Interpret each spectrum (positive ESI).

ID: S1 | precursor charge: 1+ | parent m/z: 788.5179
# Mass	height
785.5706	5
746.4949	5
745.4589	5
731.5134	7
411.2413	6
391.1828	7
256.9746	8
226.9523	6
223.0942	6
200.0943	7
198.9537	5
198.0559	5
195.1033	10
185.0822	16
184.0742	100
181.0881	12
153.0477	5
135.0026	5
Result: Main product ions: 198.0559 C12H8NO2+, 184.0742 C5H15NO4P+. The ion is best explained as C45H75NO8P+. It comes off at 763 s.

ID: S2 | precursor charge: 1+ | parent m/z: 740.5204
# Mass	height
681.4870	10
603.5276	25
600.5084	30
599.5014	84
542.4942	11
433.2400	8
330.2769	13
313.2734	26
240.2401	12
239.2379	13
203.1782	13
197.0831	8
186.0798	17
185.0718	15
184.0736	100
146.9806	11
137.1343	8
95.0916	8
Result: Composition C41H75NO8P+; not identified further. Likely class: Glycerophospholipids. (p = 0.94). It comes off at 791 s.

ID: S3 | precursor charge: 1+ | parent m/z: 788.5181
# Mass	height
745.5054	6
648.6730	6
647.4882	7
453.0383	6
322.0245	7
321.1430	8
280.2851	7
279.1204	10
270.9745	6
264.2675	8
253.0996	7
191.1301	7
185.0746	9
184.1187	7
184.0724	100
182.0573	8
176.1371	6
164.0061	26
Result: Fragment formulas: 253.0996 C13H18O3P+, 182.0573 C5H13NO4P+. Precursor ion composition C45H75NO8P+; no structure assigned. It comes off at 672 s.

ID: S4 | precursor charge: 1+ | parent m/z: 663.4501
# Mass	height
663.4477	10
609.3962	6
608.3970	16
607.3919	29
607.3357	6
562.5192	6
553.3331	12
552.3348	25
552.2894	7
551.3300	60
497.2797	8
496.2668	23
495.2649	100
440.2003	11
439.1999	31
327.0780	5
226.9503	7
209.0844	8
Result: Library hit: Tris(2,4-di-tert-butylphenyl)phosphate; C42H63O4P; [M+H]+; CC(C)(C)c1ccc(OP(=O)(Oc2ccc(C(C)(C)C)cc2C(C)(C)C)Oc2ccc(C(C)(C)C)cc2C(C)(C)C)c(C(C)(C)C)c1. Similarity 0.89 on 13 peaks. It comes off at 720 s.

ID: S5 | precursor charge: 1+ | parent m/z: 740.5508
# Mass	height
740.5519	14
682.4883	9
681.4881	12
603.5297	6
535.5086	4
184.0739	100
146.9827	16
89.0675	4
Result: Composition C40H80NNaO7P+; not identified further. Likely class: Glycerophospholipids. (p = 0.93). It comes off at 525 s.

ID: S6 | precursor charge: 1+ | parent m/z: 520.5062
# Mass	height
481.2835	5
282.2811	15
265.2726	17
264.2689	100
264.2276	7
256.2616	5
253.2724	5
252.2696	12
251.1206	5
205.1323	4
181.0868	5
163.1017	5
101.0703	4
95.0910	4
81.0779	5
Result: [M+H-H2O]+ of Cer 18:1;O2/16:0, C34H67NO3 (rule-based lipid annotation). Double-bond positions are not determined. It comes off at 716 s.

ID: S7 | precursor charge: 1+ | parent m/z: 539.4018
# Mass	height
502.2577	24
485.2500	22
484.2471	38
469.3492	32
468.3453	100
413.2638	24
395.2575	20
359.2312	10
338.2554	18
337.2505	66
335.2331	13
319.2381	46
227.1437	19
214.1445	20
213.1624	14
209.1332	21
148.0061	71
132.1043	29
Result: Composition C30H55N2O6+; not identified further. This ion alone may not settle the call. (p = 0.95). It comes off at 339 s.

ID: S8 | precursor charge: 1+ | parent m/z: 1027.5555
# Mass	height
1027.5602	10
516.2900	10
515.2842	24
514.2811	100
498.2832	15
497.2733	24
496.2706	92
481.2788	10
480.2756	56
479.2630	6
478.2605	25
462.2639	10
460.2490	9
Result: Composition C52H87N2O14S2+; not identified further. Likely class: Steroids and steroid derivatives. (p = 0.99). It comes off at 246 s.

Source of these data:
Organism or sample type: Mus musculus
Instrument: maXis 4G
Preparation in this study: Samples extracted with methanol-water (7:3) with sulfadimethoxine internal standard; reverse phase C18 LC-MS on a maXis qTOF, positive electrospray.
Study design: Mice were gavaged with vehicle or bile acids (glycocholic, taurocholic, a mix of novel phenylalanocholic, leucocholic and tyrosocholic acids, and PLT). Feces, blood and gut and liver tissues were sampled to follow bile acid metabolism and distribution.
Material: gallbladder
Extract: methanol-water (7:3)
Treatment: PLT bile acid gavage
Project: Bile acids gavage experiment
